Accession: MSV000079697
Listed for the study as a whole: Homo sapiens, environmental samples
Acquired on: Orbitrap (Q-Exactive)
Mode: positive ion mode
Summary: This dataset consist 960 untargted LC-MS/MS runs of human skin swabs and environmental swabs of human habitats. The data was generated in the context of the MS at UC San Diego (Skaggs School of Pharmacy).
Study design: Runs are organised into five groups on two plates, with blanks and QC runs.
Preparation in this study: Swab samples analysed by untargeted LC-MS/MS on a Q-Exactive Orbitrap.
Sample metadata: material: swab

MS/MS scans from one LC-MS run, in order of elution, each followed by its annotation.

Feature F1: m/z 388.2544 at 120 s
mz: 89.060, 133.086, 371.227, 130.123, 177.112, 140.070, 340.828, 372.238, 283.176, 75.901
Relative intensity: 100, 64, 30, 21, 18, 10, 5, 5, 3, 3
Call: The ion is C16H38NO9+.
Annotated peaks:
- m/z 89.060 C4H9O2+
- m/z 133.086 C6H13O3+
- m/z 177.112 C8H17O4+

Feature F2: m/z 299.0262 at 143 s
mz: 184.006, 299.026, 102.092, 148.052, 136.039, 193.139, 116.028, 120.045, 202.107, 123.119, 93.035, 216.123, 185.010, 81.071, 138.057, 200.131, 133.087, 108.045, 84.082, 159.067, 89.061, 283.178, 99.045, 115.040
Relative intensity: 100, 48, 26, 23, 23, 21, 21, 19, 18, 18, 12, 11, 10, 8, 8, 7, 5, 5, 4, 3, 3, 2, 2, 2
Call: Likely formula C10H10N4O3S2 ([M+H]+, ion C10H11N4O3S2+). Class: Benzene and substituted derivatives.
Annotated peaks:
- m/z 108.045 C6H6NO+
- m/z 116.028 C3H6N3S+
- m/z 120.045 C7H6NO+
- m/z 136.039 C7H6NO2+
- m/z 184.006 C7H6NO3S+
- m/z 299.026 C10H11N4O3S2+ (precursor)
Candidates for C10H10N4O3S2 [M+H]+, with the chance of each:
- Cc1nnc(NS(=O)(=O)c2ccc(NC=O)cc2)s1 (in silico) 0.12
- not listed 0.88

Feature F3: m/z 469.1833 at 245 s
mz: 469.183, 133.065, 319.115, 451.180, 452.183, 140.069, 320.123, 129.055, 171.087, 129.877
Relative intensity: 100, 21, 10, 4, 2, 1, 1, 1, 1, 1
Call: The ion is C24H30NaO8+. Another ion of the same compound would help confirm this.
Annotated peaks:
- m/z 129.055 C6H9O3+
- m/z 133.065 C9H9O+
- m/z 469.183 C24H30NaO8+ (precursor)

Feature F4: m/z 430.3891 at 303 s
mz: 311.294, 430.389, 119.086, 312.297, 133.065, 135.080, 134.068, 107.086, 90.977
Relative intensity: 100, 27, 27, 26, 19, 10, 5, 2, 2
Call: The ion is C25H52NO4+.
Annotated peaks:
- m/z 119.086 C9H11+
- m/z 133.065 C9H9O+
- m/z 135.080 C9H11O+
- m/z 311.294 C20H39O2+
- m/z 430.389 C25H52NO4+ (precursor)

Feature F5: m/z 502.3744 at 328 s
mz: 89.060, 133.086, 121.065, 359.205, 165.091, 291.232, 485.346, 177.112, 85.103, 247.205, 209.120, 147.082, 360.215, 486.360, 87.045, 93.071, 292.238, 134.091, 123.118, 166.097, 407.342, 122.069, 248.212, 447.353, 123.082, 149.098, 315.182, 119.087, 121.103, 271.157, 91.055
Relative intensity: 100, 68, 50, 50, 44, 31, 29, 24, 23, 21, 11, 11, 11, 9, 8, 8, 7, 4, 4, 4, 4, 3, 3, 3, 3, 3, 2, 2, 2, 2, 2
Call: The ion is C27H52NO7+. Another ion of the same compound would help confirm this.
Annotated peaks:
- m/z 93.071 C7H9+
- m/z 121.065 C8H9O+
- m/z 123.118 C9H15+
- m/z 165.091 C10H13O2+
- m/z 209.120 C15H15N+•

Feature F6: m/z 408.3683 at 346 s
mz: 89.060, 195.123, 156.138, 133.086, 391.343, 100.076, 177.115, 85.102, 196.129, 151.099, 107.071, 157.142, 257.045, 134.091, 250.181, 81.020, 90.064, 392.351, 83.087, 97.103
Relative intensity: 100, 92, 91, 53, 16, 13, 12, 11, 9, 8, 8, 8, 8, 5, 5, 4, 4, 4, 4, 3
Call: The ion is C22H50NO5+. Class: Organooxygen compounds.
Annotated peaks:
- m/z 85.102 C6H13+
- m/z 107.071 C4H11O3+
- m/z 156.138 C9H18NO+
- m/z 195.123 C8H19O5+
- m/z 391.343 C22H47O5+ loss of NH3

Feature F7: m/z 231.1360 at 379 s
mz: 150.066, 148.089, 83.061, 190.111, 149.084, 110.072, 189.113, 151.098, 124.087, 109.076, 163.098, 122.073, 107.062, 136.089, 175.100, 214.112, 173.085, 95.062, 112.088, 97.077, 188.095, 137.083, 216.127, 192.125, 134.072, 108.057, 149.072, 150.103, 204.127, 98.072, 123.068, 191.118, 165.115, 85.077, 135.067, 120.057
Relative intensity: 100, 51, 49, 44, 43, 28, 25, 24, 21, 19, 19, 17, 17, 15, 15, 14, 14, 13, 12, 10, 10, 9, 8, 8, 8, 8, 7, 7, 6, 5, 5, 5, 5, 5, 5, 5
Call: The ion is C11H15N6+. Another ion of the same compound would help confirm this.
Annotated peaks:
- m/z 83.061 C4H7N2+
- m/z 85.077 C4H9N2+
- m/z 97.077 C5H9N2+
- m/z 98.072 C4H8N3+
- m/z 108.057 C5H6N3+
- m/z 109.076 C6H9N2+
- m/z 110.072 C5H8N3+
- m/z 112.088 C5H10N3+
- m/z 123.068 C5H7N4+
- m/z 124.087 C6H10N3+
- m/z 134.072 C7H8N3+ loss of C4H7N3
- m/z 135.067 C6H7N4+ loss of C5H8N2
- m/z 137.083 C6H9N4+ loss of C5H6N2
- m/z 150.103 C8H12N3+ loss of C3H3N3
- m/z 151.098 C7H11N4+ loss of C4H4N2
- m/z 163.098 C8H11N4+ loss of C3H4N2
- m/z 188.095 C9H10N5+ loss of C2H5N
- m/z 189.113 C10H13N4+ loss of CH2N2
- m/z 192.125 C9H14N5+ loss of C2HN

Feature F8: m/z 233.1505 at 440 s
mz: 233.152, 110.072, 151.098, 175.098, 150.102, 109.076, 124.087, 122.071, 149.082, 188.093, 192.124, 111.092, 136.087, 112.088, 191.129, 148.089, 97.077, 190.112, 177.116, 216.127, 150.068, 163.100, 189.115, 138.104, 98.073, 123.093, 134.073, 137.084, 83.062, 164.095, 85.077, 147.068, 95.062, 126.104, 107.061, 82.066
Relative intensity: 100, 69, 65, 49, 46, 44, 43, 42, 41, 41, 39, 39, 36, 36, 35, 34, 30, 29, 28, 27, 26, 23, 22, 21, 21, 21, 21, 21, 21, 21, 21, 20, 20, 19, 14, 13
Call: The ion is C11H17N6+. Another ion of the same compound would help confirm this.
Annotated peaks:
- m/z 82.066 C5H8N+
- m/z 85.077 C4H9N2+
- m/z 107.061 C6H7N2+
- m/z 109.076 C6H9N2+
- m/z 110.072 C5H8N3+
- m/z 111.092 C6H11N2+
- m/z 122.071 C6H8N3+
- m/z 124.087 C6H10N3+
- m/z 126.104 C6H12N3+
- m/z 136.087 C7H10N3+ loss of C4H7N3
- m/z 149.082 C7H9N4+ loss of C4H8N2
- m/z 150.102 C8H12N3+ loss of C3H5N3
- m/z 151.098 C7H11N4+ loss of C4H6N2
- m/z 175.098 C9H11N4+ loss of C2H6N2
- m/z 191.129 C10H15N4+ loss of CH2N2
- m/z 192.124 C9H14N5+ loss of C2H3N
- m/z 233.152 C11H17N6+ (precursor)
